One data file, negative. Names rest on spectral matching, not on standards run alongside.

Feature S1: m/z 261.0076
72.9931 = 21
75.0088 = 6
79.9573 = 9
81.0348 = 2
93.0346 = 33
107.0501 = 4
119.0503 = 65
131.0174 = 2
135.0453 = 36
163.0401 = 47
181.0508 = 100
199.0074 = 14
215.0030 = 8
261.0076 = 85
Ion formula C9H9O7S-; adduct and structure open. (p = 1.00). Collision energy 27.5.
Peak formulas, by exact mass: 72.9931 C2HO3-; 75.0088 C2H3O3-; 93.0346 C6H5O-; 119.0503 C8H7O-; 135.0453 C8H7O2-; 163.0401 C9H7O3-; 181.0508 C9H9O4-; 199.0074 C8H7O4S-; 215.0030 C8H7O5S-; 261.0076 precursor

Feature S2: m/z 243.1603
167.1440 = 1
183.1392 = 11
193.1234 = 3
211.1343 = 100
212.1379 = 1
Ion formula C13H23O4-; adduct and structure open. (p = 1.00). Collision energy 27.5.
Peak formulas, by exact mass: 183.1392 C11H19O2-; 211.1343 C12H19O3-

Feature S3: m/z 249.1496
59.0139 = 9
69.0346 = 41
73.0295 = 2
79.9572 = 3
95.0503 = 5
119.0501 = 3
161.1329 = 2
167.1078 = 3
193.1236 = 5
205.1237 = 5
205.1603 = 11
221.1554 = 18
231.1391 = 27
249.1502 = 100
Likely formula C15H22O3 ([M-H]-, ion C15H21O3-). Class: Fatty Acyls. (p = 0.97). Collision energy 27.5.
Peak formulas, by exact mass: 59.0139 C2H3O2-; 69.0346 C4H5O-; 73.0295 C3H5O2-; 95.0503 C6H7O-; 119.0501 C8H7O-; 161.1329 C12H17-; 167.1078 C10H15O2-; 193.1236 C12H17O2-; 205.1237 C13H17O2-; 205.1603 C14H21O-; 221.1554 C14H21O2-; 231.1391 C15H19O2-; 249.1502 precursor

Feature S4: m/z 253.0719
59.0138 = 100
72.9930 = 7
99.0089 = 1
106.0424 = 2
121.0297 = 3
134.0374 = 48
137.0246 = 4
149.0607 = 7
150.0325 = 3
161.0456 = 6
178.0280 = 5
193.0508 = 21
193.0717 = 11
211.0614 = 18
Ion formula C12H13O6-; adduct and structure open. (p = 1.00). Collision energy 27.5.
Peak formulas, by exact mass: 59.0138 C2H3O2-; 72.9930 C2HO3-; 134.0374 C8H6O2-•; 149.0607 C9H9O2-; 161.0456 C6H9O5-; 193.0508 C10H9O4-; 211.0614 C10H11O5-

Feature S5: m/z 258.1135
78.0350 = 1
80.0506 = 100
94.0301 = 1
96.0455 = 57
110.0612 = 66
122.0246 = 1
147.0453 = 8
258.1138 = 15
Likely formula C15H17NO3 ([M-H]-, ion C15H16NO3-). (p = 0.98). Collision energy 27.5.
Peak formulas, by exact mass: 80.0506 C5H6N-; 96.0455 C5H6NO-; 110.0612 C6H8NO-; 147.0453 C9H7O2-; 258.1138 precursor

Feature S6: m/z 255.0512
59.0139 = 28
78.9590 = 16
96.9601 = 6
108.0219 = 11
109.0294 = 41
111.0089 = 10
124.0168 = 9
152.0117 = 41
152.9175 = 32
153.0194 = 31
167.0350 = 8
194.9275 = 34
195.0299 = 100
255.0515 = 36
Ion formula C11H11O7-; adduct and structure open. (p = 1.00). Collision energy 27.5.
Peak formulas, by exact mass: 59.0139 C2H3O2-; 108.0219 C6H4O2-•; 109.0294 C6H5O2-; 111.0089 C5H3O3-; 152.0117 C7H4O4-•; 153.0194 C7H5O4-; 167.0350 C8H7O4-; 195.0299 C9H7O5-; 255.0515 precursor

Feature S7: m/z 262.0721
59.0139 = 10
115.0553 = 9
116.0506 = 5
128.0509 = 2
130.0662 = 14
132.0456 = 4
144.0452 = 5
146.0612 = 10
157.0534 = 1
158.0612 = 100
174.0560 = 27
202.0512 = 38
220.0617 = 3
Ion formula C13H12NO5-; adduct and structure open. (p = 1.00). Collision energy 27.5.
Peak formulas, by exact mass: 59.0139 C2H3O2-; 115.0553 C9H7-; 116.0506 C8H6N-; 130.0662 C9H8N-; 132.0456 C8H6NO-; 144.0452 C9H6NO-; 146.0612 C9H8NO-; 158.0612 C10H8NO-; 174.0560 C10H8NO2-; 202.0512 C11H8NO3-

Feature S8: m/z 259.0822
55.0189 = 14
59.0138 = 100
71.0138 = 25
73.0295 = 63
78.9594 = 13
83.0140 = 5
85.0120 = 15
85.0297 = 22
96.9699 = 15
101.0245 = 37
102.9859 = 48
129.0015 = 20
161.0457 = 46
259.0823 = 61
Ion formula C11H15O7-; adduct and structure open. (p = 0.95). Collision energy 27.5.
Peak formulas, by exact mass: 55.0189 C3H3O-; 59.0138 C2H3O2-; 71.0138 C3H3O2-; 73.0295 C3H5O2-; 83.0140 C4H3O2-; 85.0297 C4H5O2-; 101.0245 C4H5O3-; 161.0457 C6H9O5-; 259.0823 precursor

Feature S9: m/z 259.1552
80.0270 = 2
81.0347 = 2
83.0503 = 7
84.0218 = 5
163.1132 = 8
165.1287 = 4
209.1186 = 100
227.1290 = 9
Likely formula C13H24O5 ([M-H]-, ion C13H23O5-). (p = 0.99). Collision energy 27.5.
Peak formulas, by exact mass: 83.0503 C5H7O-; 163.1132 C11H15O-; 209.1186 C12H17O3-; 227.1290 C12H19O4-

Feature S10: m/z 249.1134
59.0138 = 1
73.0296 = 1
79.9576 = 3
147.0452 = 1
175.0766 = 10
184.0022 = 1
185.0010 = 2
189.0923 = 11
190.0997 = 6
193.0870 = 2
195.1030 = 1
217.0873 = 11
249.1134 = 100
Ion formula C14H17O4-; adduct and structure open. (p = 1.00). Collision energy 27.5.
Peak formulas, by exact mass: 59.0138 C2H3O2-; 73.0296 C3H5O2-; 147.0452 C9H7O2-; 175.0766 C11H11O2-; 189.0923 C12H13O2-; 190.0997 C12H14O2-•; 193.0870 C11H13O3-; 195.1030 C11H15O3-; 217.0873 C13H13O3-; 249.1134 precursor

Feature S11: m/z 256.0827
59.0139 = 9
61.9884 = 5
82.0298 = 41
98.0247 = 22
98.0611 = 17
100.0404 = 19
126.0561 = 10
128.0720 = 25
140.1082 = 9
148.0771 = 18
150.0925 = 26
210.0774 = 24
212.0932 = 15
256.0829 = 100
Ion formula C11H14NO6-; adduct and structure open. Class: Carboxylic acids and derivatives. (p = 0.99). Collision energy 27.5.
Peak formulas, by exact mass: 59.0139 C2H3O2-; 82.0298 C4H4NO-; 98.0247 C4H4NO2-; 98.0611 C5H8NO-; 100.0404 C4H6NO2-; 126.0561 C6H8NO2-; 128.0720 C6H10NO2-; 140.1082 C8H14NO-; 148.0771 C9H10NO-; 150.0925 C9H12NO-; 210.0774 C10H12NO4-; 212.0932 C10H14NO4-; 256.0829 precursor

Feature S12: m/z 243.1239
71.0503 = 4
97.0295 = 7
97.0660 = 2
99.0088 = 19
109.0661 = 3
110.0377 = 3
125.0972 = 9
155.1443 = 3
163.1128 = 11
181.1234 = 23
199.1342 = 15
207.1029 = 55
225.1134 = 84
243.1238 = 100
[M-H]- of 4-Oxododecanedioic acid (C12H20O5); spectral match. O=C(O)CCCCCCCC(=O)CCC(=O)O. Collision energy 27.5.
Peak formulas, by exact mass: 71.0503 C4H7O-; 97.0295 C5H5O2-; 97.0660 C6H9O-; 99.0088 C4H3O3- from *C(=O)CCC(=O)O; 109.0661 C7H9O-; 125.0972 C8H13O-; 155.1443 C10H19O-; 163.1128 C11H15O-; 181.1234 C11H17O2-; 199.1342 C11H19O3-; 207.1029 C12H15O3-; 225.1134 C12H17O4-; 243.1238 precursor

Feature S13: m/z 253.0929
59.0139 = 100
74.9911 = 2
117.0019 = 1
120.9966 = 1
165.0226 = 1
Ion formula C9H17O8-; adduct and structure open. (p = 0.97). Collision energy 27.5.
Peak formulas, by exact mass: 59.0139 C2H3O2-

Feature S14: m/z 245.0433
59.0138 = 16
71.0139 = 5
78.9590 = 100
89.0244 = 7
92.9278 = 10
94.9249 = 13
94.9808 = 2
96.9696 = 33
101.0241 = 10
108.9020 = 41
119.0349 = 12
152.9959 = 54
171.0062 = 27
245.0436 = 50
Ion formula C6H14O8P-; adduct and structure open. (p = 0.97). Collision energy 27.5.
Peak formulas, by exact mass: 59.0138 C2H3O2-; 71.0139 C3H3O2-; 78.9590 O3P-; 89.0244 C3H5O3-; 96.9696 H2O4P-; 101.0241 C4H5O3-; 119.0349 C4H7O4-; 152.9959 C3H6O5P-; 171.0062 C3H8O6P-; 245.0436 precursor

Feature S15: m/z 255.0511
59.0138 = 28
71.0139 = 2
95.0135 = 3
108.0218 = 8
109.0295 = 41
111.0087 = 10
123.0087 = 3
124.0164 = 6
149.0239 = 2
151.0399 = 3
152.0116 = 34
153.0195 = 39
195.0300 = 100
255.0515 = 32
Ion formula C11H11O7-; adduct and structure open. (p = 1.00). Collision energy 27.5.
Peak formulas, by exact mass: 59.0138 C2H3O2-; 109.0295 C6H5O2-; 111.0087 C5H3O3-; 152.0116 C7H4O4-•; 153.0195 C7H5O4-; 195.0300 C9H7O5-; 255.0515 precursor

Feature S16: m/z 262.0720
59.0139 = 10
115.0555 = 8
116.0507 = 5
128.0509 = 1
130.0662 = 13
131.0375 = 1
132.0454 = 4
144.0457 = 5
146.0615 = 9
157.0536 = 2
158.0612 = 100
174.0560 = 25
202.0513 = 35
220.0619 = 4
Ion formula C13H12NO5-; adduct and structure open. (p = 1.00). Collision energy 27.5.
Peak formulas, by exact mass: 59.0139 C2H3O2-; 115.0555 C9H7-; 116.0507 C8H6N-; 130.0662 C9H8N-; 144.0457 C9H6NO-; 146.0615 C9H8NO-; 158.0612 C10H8NO-; 174.0560 C10H8NO2-; 202.0513 C11H8NO3-

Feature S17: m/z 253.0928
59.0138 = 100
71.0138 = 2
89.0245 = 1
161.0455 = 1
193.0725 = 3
Ion formula C9H17O8-; adduct and structure open. Class: Organooxygen compounds. (p = 1.00). Collision energy 27.5.
Peak formulas, by exact mass: 59.0138 C2H3O2-

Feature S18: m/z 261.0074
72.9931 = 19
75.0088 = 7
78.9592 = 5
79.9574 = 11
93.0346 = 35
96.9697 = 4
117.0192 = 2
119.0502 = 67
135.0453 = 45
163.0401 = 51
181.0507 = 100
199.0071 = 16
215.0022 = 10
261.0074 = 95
Ion formula C9H9O7S-; adduct and structure open. (p = 1.00). Collision energy 27.5.
Peak formulas, by exact mass: 72.9931 C2HO3-; 75.0088 C2H3O3-; 93.0346 C6H5O-; 119.0502 C8H7O-; 135.0453 C8H7O2-; 163.0401 C9H7O3-; 181.0507 C9H9O4-; 199.0071 C8H7O4S-; 215.0022 C8H7O5S-; 261.0074 precursor

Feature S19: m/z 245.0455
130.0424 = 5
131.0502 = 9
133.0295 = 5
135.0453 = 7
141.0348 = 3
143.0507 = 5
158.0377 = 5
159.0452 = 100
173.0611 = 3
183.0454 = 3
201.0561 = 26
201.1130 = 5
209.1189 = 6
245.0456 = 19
Likely formula C13H10O5 ([M-H]-, ion C13H9O5-). (p = 1.00). Collision energy 27.5.
Peak formulas, by exact mass: 131.0502 C9H7O-; 133.0295 C8H5O2-; 143.0507 C10H7O-; 159.0452 C10H7O2-; 201.0561 C12H9O3-; 245.0456 precursor
Ranked candidates for C13H10O5 [M-H]-: hispidin, O=c1cc(O)cc(C=Cc2ccc(O)c(O)c2)o1, p=0.22; something else, p=0.78

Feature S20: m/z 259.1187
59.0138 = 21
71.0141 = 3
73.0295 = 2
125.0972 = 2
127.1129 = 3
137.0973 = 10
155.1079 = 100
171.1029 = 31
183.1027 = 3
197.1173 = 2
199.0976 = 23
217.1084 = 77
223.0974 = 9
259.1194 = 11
Ion formula C12H19O6-; adduct and structure open. (p = 1.00). Collision energy 27.5.
Peak formulas, by exact mass: 59.0138 C2H3O2-; 137.0973 C9H13O-; 155.1079 C9H15O2-; 171.1029 C9H15O3-; 199.0976 C10H15O4-; 217.1084 C10H17O5-; 223.0974 C12H15O4-; 259.1194 precursor

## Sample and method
Species named by the depositors: Alsophila spinulosa
Instrument: Q Exactive
Project: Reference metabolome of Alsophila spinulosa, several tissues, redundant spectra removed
